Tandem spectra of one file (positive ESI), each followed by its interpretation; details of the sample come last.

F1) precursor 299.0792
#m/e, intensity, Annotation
281.0672, 26, C11H13ClF3N2O+
253.0684, 14, 
235.0586, 28, 
225.0738, 27, 
207.0609, 19, 
159.0216, 33, C7H8ClO2+
132.0277, 12, 
131.0242, 100, 
121.0025, 47, 
107.0216, 21, 
Call: Formula C11H14ClF3N2O2 ([M+H]+), rings plus double bonds: 4. No structure assigned. Retention time: 1.8 min.

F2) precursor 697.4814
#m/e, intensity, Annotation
601.5103, 10, 
600.5091, 50, C39H68O4+•
599.5015, 100, C39H67O4+
561.4823, 8, 
337.2613, 17, 
263.2221, 16, C14H31O4+
245.2101, 11, C14H29O3+
151.1245, 7, 
95.0560, 13, 
81.0393, 8, 
Call: Ion C39H70O8P+, likely [M+H]+ of C39H69O8P; structure open. Likely class: Glycerophospholipids. Confidence 0.91. Retention time: 6.6 min.

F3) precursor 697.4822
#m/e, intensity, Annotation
695.4557, 8, 
601.5013, 7, 
600.5073, 55, 
599.5032, 100, C39H67O4+
561.4816, 6, 
337.2651, 22, 
263.2218, 22, C14H31O4+
133.0735, 6, 
95.0580, 11, 
86.0662, 6, 
Call: Ion C39H70O8P+, likely [M+H]+ of C39H69O8P; structure open. Likely class: Glycerophospholipids. Confidence 0.90. Retention time: 6.6 min.

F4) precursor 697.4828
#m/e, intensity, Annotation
694.4501, 7, 
601.5032, 13, 
600.5098, 61, C39H68O4+•
599.5012, 100, C39H67O4+
597.4837, 8, 
337.2664, 20, 
263.2228, 24, C14H31O4+
154.9869, 8, 
109.0751, 11, 
95.0561, 13, 
Call: Ion C39H70O8P+, likely [M+H]+ of C39H69O8P; structure open. Likely class: Glycerophospholipids. Confidence 0.90. Retention time: 6.7 min.

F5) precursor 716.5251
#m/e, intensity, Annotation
622.4863, 12, 
621.4863, 40, C34H70O7P+
600.5067, 14, 
599.5009, 44, 
577.5098, 9, 
576.5058, 52, 
575.5003, 100, C37H67O4+
263.2218, 10, C14H31O4+
123.0915, 10, 
120.9393, 6, 
Call: phosphatidylethanolamine; PE 34:2; C39H74NO8P; [M+H]+. Retention time: 6.8 min.

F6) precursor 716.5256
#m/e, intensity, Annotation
622.4894, 6, 
621.4855, 20, C34H70O7P+
600.5026, 6, 
599.5020, 21, 
577.5067, 9, 
576.5045, 50, 
575.5026, 100, C37H67O4+
263.2223, 10, C14H31O4+
239.2222, 5, 
109.0748, 5, 
Call: Level 3: PE 34:2 | C39H74NO8P | [M+H]+. Retention time: 6.9 min.

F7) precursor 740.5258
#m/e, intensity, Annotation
622.0214, 4, 
601.5089, 12, 
600.5062, 47, 
599.5027, 100, C39H67O4+
337.2646, 6, 
306.2694, 5, 
263.2221, 11, C14H31O4+
123.0899, 3, 
109.0729, 4, 
95.0574, 4, 
Call: Fragments are those of a phosphatidylethanolamine. Mass fits PE 36:4, C41H74NO8P, as [M+H]+. Retention time: 9.4 min.

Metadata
Source given for the study: Several mushrooms species
MS platform: impact HD
Study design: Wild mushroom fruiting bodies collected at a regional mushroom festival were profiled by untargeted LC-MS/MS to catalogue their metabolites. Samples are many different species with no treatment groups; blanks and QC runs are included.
Extract: methanol
Setting: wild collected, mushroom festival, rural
Material: mushroom fruiting body tissue
Dataset: Mount Pisgah Mushrooms 2019 Samples
Tags: Mushrooms, Mount Pisgah
